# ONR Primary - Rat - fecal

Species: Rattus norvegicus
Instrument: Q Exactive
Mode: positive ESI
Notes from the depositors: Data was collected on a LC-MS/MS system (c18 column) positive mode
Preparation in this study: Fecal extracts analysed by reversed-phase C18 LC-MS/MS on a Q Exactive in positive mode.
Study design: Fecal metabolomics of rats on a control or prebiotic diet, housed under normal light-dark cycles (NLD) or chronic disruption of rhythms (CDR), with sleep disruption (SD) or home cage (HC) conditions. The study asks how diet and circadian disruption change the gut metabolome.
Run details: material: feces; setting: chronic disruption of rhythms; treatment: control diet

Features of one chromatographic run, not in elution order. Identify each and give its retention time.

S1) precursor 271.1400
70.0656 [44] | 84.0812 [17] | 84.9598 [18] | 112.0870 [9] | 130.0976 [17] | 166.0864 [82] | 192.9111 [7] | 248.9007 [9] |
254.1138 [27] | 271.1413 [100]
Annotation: Ion formula C11H19N4O4+; adduct and structure open. Class: Carboxylic acids and derivatives. (p = 0.99). tR 0.4 min.
Fragment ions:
  70.0656 = C4H8N+
  84.0812 = C5H10N+ (loss of C6H9N3O4)
  112.0870 = C5H10N3+ (loss of C6H9NO4)
  130.0976 = C5H12N3O+ (loss of C6H7NO3)
  166.0864 = C9H12NO2+ (loss of C2H7N3O2)
  254.1138 = C11H16N3O4+ (loss of NH3)
  271.1413 = C11H19N4O4+ (precursor)

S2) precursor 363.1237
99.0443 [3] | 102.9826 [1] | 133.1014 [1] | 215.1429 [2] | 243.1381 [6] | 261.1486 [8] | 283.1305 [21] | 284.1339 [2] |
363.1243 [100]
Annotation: Ion C17H24NaO5S+, likely [M+Na]+ of C17H24O5S; structure open. This ion alone may not settle the call. (p = 0.90). tR 4.4 min.
Fragment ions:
  99.0443 = C5H7O2+
  102.9826 = CH4NaO2S+
  133.1014 = C10H13+
  215.1429 = C15H19O+ (loss of C2H5NaO4S)
  243.1381 = C16H19O2+ (loss of CH5NaO3S)
  261.1486 = C16H21O3+ (loss of CH3NaO2S)
  283.1305 = C16H20NaO3+ (loss of CH4O2S)
  363.1243 = C17H24NaO5S+ (precursor)

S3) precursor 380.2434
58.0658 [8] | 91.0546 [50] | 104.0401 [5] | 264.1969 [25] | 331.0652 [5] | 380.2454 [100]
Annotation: Ion formula C21H34NO5+; adduct and structure open. (p = 0.94). tR 2.4 min.
Ranked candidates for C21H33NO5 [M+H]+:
  CCCCCCCOC(=O)C(C)N(C)C(=O)OCCOCc1ccccc1 0.11
  other 0.89
Fragment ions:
  58.0658 = C3H8N+
  91.0546 = C7H7+
  264.1969 = C16H26NO2+ (loss of C5H8O3)
  380.2454 = C21H34NO5+ (precursor)

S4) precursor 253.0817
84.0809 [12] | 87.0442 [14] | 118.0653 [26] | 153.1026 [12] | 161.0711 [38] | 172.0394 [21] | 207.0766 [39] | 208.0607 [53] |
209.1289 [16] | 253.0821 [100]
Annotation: Ion C11H13N2O5+, likely [M+H]+ of C11H12N2O5; structure open. (p = 0.86). tR 0.4 min.
Fragment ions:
  84.0809 = C5H10N+ (loss of C6H3NO5)
  87.0442 = C4H7O2+ (loss of C7H6N2O3)
  118.0653 = C8H8N+ (loss of C3H5NO5)
  153.1026 = C8H13N2O+ (loss of C3O4)
  161.0711 = C9H9N2O+ (loss of C2H4O4)
  172.0394 = C10H6NO2+ (loss of CH7NO3)
  207.0766 = C10H11N2O3+ (loss of CH2O2)
  208.0607 = C10H10NO4+ (loss of CH3NO)
  253.0821 = C11H13N2O5+ (precursor)

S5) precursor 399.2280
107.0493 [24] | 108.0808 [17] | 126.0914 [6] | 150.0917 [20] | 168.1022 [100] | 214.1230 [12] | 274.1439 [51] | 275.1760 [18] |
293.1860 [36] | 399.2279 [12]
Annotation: Ion C23H31N2O4+, likely [M+H]+ of C23H30N2O4; structure open. (p = 0.83). tR 4.6 min.
Fragment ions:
  107.0493 = C7H7O+
  108.0808 = C7H10N+
  126.0914 = C7H12NO+
  150.0917 = C9H12NO+
  168.1022 = C9H14NO2+
  214.1230 = C14H16NO+ (loss of C9H15NO3)
  274.1439 = C16H20NO3+ (loss of C7H11NO)
  275.1760 = C16H23N2O2+ (loss of C7H8O2)
  293.1860 = C16H25N2O3+ (loss of C7H6O)
  399.2279 = C23H31N2O4+ (precursor)

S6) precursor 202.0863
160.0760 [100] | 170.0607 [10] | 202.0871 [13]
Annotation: Ion formula C12H12NO2+; adduct and structure open. Class: Indoles and derivatives. (p = 1.00). tR 2.5 min.
Fragment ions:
  160.0760 = C10H10NO+ (loss of C2H2O)
  170.0607 = C11H8NO+ (loss of CH4O)
  202.0871 = C12H12NO2+ (precursor)

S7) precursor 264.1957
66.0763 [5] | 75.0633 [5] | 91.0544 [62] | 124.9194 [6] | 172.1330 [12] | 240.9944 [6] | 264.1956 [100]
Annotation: Ion formula C16H26NO2+; adduct and structure open. (p = 0.97). tR 2.8 min.
Fragment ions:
  91.0544 = C7H7+ (loss of C9H19NO2)
  172.1330 = C9H18NO2+ (loss of C7H8)
  264.1956 = C16H26NO2+ (precursor)

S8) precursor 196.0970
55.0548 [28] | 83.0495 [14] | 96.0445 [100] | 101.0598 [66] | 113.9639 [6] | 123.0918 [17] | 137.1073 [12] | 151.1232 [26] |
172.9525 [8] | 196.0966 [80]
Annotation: Ion formula C10H14NO3+; adduct and structure open. (p = 0.99). tR 0.4 min.
Ranked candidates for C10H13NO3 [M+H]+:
  5-(4-oxo-1-pyridinyl)pentanoic acid, O=C(O)CCCCn1ccc(=O)cc1 0.14
  O=C([O-])CCCC[n+]1cccc(O)c1 (in silico) 0.03
  other 0.83
Fragment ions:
  55.0548 = C4H7+ (loss of C6H7NO3)
  83.0495 = C5H7O+ (loss of C5H7NO2)
  96.0445 = C5H6NO+ (loss of C5H8O2)
  101.0598 = C5H9O2+ (loss of C5H5NO)
  196.0966 = C10H14NO3+ (precursor)

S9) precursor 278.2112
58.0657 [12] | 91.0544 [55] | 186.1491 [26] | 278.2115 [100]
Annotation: Ion C17H28NO2+, likely [M]+ of C17H28NO2; structure open. Class: Benzene and substituted derivatives. (p = 0.91). tR 3.1 min.
Ranked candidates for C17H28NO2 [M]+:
  C[N+](C)(CCCCCCCC(=O)O)Cc1ccccc1 (in silico) 0.24
  other 0.76
Fragment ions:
  58.0657 = C3H8N+
  91.0544 = C7H7+ (loss of C10H21NO2)
  186.1491 = C10H20NO2+ (loss of C7H8)
  278.2115 = C17H28NO2+ (precursor)

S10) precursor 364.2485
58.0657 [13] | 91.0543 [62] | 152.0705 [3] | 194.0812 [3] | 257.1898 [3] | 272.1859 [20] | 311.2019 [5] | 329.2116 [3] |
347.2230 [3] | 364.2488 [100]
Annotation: Ion formula C21H34NO4+; adduct and structure open. (p = 0.92). tR 2.9 min.
Fragment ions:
  58.0657 = C3H8N+
  91.0543 = C7H7+
  152.0705 = C8H10NO2+
  194.0812 = C10H12NO3+ (loss of C11H22O)
  257.1898 = C18H25O+ (loss of C3H9NO3)
  272.1859 = C14H26NO4+ (loss of C7H8)
  311.2019 = C21H27O2+ (loss of 2 H2O + NH3)
  329.2116 = C21H29O3+ (loss of H2O + NH3)
  347.2230 = C21H31O4+ (loss of NH3)
  364.2488 = C21H34NO4+ (precursor)

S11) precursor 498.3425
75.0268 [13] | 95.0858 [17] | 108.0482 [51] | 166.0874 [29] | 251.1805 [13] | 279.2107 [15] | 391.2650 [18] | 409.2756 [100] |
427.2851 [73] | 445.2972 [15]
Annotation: Ion formula C27H48NO7+; adduct and structure open. Class: Steroids and steroid derivatives. (p = 0.94). tR 3.9 min.
Fragment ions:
  95.0858 = C7H11+
  166.0874 = C9H12NO2+
  251.1805 = C19H23+
  409.2756 = C27H37O3+ (loss of H11NO4)
  427.2851 = C27H39O4+ (loss of H9NO3)
  445.2972 = C27H41O5+ (loss of 2 H2O + NH3)

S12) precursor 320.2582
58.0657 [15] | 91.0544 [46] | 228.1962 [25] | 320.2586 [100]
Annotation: Ion C20H34NO2+, likely [M]+ of C20H34NO2; structure open. Class: Benzene and substituted derivatives. (p = 0.94). tR 4.1 min.
Ranked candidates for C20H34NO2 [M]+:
  C[N+](C)(CCCCCCCCCCC(=O)O)Cc1ccccc1 (in silico) 0.17
  other 0.83
Fragment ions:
  58.0657 = C3H8N+
  91.0544 = C7H7+
  228.1962 = C13H26NO2+ (loss of C7H8)
  320.2586 = C20H34NO2+ (precursor)

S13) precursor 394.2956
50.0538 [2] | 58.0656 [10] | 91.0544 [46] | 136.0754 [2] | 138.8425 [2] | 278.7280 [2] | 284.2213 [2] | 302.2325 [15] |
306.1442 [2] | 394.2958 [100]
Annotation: Ion formula probably C23H40NO4+. (p = 0.74). tR 2.8 min.
Fragment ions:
  58.0656 = C3H8N+
  91.0544 = C7H7+
  136.0754 = C8H10NO+
  284.2213 = C16H30NO3+ (loss of C7H10O)
  302.2325 = C16H32NO4+ (loss of C7H8)
  394.2958 = C23H40NO4+ (precursor)

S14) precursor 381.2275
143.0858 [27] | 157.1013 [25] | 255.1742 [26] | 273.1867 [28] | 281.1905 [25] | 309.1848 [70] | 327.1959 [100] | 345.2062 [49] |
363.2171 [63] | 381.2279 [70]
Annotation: Ion formula C21H33O6+; adduct and structure open. (p = 1.00). tR 2.1 min.
Fragment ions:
  143.0858 = C11H11+
  157.1013 = C12H13+
  255.1742 = C18H23O+ (loss of C3H10O5)
  281.1905 = C20H25O+ (loss of CH8O5)
  309.1848 = C21H25O2+ (loss of H8O4)
  327.1959 = C21H27O3+ (loss of 3 H2O)
  345.2062 = C21H29O4+ (loss of 2 H2O)
  363.2171 = C21H31O5+ (loss of H2O)
  381.2279 = C21H33O6+ (precursor)

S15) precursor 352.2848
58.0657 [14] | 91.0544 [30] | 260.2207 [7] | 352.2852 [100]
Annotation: Ion formula C21H38NO3+; adduct and structure open. Class: Benzene and substituted derivatives. (p = 0.99). tR 2.7 min.
Fragment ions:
  58.0657 = C3H8N+
  91.0544 = C7H7+
  352.2852 = C21H38NO3+ (precursor)

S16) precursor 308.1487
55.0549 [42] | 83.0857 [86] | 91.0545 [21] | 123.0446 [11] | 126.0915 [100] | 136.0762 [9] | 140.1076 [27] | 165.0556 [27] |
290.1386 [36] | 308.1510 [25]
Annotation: Ion formula C16H22NO5+; adduct and structure open. (p = 0.94). tR 2.9 min.
Fragment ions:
  55.0549 = C4H7+
  83.0857 = C6H11+
  91.0545 = C7H7+
  123.0446 = C7H7O2+ (loss of C9H15NO3)
  126.0915 = C7H12NO+ (loss of C9H10O4)
  136.0762 = C8H10NO+ (loss of C8H12O4)
  140.1076 = C8H14NO+ (loss of C8H8O4)
  165.0556 = C9H9O3+ (loss of C7H13NO2)
  290.1386 = C16H20NO4+ (loss of H2O)
  308.1510 = C16H22NO5+ (precursor)

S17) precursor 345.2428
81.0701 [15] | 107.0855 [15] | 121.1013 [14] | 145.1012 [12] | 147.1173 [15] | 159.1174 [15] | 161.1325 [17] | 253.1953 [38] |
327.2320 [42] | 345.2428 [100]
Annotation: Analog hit: a known compound | COC(=O)C1(C)CCCC2(C)C3CCC4CC3(CCC12)CC4C(=O)O | [M+H-H2O]+ | delta +14.0157 | +CH2. That gives C22H33O3+. Treat the relationship as a lead only. tR 3.5 min.
Fragment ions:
  81.0701 = C6H9+
  107.0855 = C8H11+
  121.1013 = C9H13+
  145.1012 = C11H13+
  147.1173 = C11H15+ (loss of C11H18O3)
  159.1174 = C12H15+ (loss of C10H18O3)
  161.1325 = C12H17+ (loss of C10H16O3)
  253.1953 = C19H25+ (loss of C3H8O3)
  327.2320 = C22H31O2+ (loss of H2O)
  345.2428 = C22H33O3+ (precursor)

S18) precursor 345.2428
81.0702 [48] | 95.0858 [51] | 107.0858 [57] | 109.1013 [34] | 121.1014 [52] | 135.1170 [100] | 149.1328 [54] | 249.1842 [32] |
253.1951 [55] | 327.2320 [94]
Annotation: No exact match. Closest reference: ChenoDeoxyCholic acid, CC(CCC(=O)O)C1CCC2C3C(O)CC4CC(O)CCC4(C)C3CCC12C ([M+H-H2O]+ 375.2894), shifted by -30.0470 (-C2H6). That gives C22H33O3+. The formula is firmer than the structure. tR 4.5 min.
Fragment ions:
  81.0702 = C6H9+
  95.0858 = C7H11+
  107.0858 = C8H11+
  109.1013 = C8H13+
  121.1014 = C9H13+
  135.1170 = C10H15+
  149.1328 = C11H17+ (loss of C11H16O3)
  327.2320 = C22H31O2+ (loss of H2O)

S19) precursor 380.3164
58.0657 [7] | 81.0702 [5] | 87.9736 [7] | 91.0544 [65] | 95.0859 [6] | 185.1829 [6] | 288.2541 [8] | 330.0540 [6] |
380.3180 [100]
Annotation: Ion formula C23H42NO3+; adduct and structure open. (p = 1.00). tR 3.3 min.
Fragment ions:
  58.0657 = C3H8N+
  81.0702 = C6H9+
  91.0544 = C7H7+
  95.0859 = C7H11+
  288.2541 = C16H34NO3+ (loss of C7H8)
  380.3180 = C23H42NO3+ (precursor)

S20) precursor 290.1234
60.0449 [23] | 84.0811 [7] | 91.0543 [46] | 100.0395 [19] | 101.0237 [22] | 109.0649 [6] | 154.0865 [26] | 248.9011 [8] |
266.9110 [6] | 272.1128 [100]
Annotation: Ion C12H20NO7+, likely [M+H]+ of C12H19NO7; structure open. (p = 0.95). tR 0.5 min.
Fragment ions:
  60.0449 = C2H6NO+
  84.0811 = C5H10N+
  91.0543 = C7H7+ (loss of C5H13NO7)
  100.0395 = C4H6NO2+ (loss of C8H14O5)
  101.0237 = C4H5O3+ (loss of C8H15NO4)
  109.0649 = C7H9O+ (loss of C5H11NO6)
  154.0865 = C8H12NO2+ (loss of C4H8O5)
  272.1128 = C12H18NO6+ (loss of H2O)

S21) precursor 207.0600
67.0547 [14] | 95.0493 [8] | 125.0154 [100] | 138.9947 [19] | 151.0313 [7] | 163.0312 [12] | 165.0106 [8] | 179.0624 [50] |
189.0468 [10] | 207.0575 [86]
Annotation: Ion formula C12H12ClO+; adduct and structure open. Class: Benzene and substituted derivatives. (p = 0.92). tR 2.4 min.
Fragment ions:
  67.0547 = C5H7+ (loss of C7H5ClO)
  95.0493 = C6H7O+ (loss of C6H5Cl)
  125.0154 = C7H6Cl+ (loss of C5H6O)
  138.9947 = C7H4ClO+ (loss of C5H8)
  151.0313 = C9H8Cl+ (loss of C3H4O)
  163.0312 = C10H8Cl+ (loss of C2H4O)
  165.0106 = C9H6ClO+ (loss of C3H6)
  179.0624 = C11H12Cl+ (loss of CO)
  189.0468 = C12H10Cl+ (loss of H2O)
  207.0575 = C12H12ClO+ (precursor)

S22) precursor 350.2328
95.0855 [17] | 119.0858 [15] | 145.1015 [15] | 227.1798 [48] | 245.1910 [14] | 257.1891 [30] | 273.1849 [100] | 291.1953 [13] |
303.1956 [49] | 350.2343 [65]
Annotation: Ion formula C20H32NO4+; adduct and structure open. (p = 0.99). tR 2.5 min.
Fragment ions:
  95.0855 = C7H11+
  119.0858 = C9H11+
  145.1015 = C11H13+
  227.1798 = C17H23+ (loss of C3H9NO4)
  245.1910 = C17H25O+ (loss of C3H7NO3)
  273.1849 = C18H25O2+ (loss of C2H7NO2)
  291.1953 = C18H27O3+ (loss of C2H5NO)
  303.1956 = C19H27O3+ (loss of CH5NO)
  350.2343 = C20H32NO4+ (precursor)

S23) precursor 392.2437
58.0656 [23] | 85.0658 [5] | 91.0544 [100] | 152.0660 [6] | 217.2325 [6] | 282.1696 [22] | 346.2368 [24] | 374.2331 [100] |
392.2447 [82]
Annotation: Ion formula C22H34NO5+; adduct and structure open. (p = 0.99). tR 3.2 min.
Fragment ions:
  58.0656 = C3H8N+
  85.0658 = C5H9O+
  91.0544 = C7H7+
  282.1696 = C15H24NO4+ (loss of C7H10O)
  346.2368 = C21H32NO3+ (loss of CH2O2)
  374.2331 = C22H32NO4+ (loss of H2O)
  392.2447 = C22H34NO5+ (precursor)

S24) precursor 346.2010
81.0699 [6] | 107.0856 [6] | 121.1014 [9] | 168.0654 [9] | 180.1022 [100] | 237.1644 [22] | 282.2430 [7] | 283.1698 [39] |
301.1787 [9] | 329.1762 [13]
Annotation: Ion formula C20H28NO4+; adduct and structure open. (p = 0.98). tR 4.4 min.
Fragment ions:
  81.0699 = C6H9+
  107.0856 = C8H11+
  121.1014 = C9H13+
  168.0654 = C8H10NO3+ (loss of C12H18O)
  180.1022 = C10H14NO2+ (loss of C10H14O2)
  237.1644 = C18H21+ (loss of C2H7NO4)
  283.1698 = C19H23O2+ (loss of CH5NO2)
  329.1762 = C20H25O4+ (loss of NH3)

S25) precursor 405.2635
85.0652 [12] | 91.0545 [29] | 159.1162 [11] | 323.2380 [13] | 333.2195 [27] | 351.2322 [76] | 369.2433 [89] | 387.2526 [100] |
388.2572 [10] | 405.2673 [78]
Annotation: [M+H]+ of C24H36O5; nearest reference C12(C)CCC3C(C(=O)C(=O)C4CC(O)CCC43C)C1CCC2C(C)CCC(=O)O, or a close isomer. Ambiguous: 3a-7,12-diketo-cholanic-acid (CC(CCC(=O)O)C1CCC2C3C(=O)CC4CC(O)CCC4(C)C3CC(=O)C12C) fits too. tR 4.5 min.
Fragment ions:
  351.2322 = C24H31O2+ (loss of 3 H2O)
  369.2433 = C24H33O3+ (loss of 2 H2O)
  387.2526 = C24H35O4+ (loss of H2O)
  405.2673 = C24H37O5+ (precursor)

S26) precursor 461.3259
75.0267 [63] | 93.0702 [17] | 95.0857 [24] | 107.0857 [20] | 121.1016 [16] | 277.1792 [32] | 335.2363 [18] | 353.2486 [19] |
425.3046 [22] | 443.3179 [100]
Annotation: Ion formula C28H45O5+; adduct and structure open. (p = 0.94). tR 4.4 min.
Fragment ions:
  93.0702 = C7H9+
  95.0857 = C7H11+
  107.0857 = C8H11+
  121.1016 = C9H13+
  277.1792 = C17H25O3+ (loss of C11H20O2)
  425.3046 = C28H41O3+ (loss of 2 H2O)
  443.3179 = C28H43O4+ (loss of H2O)
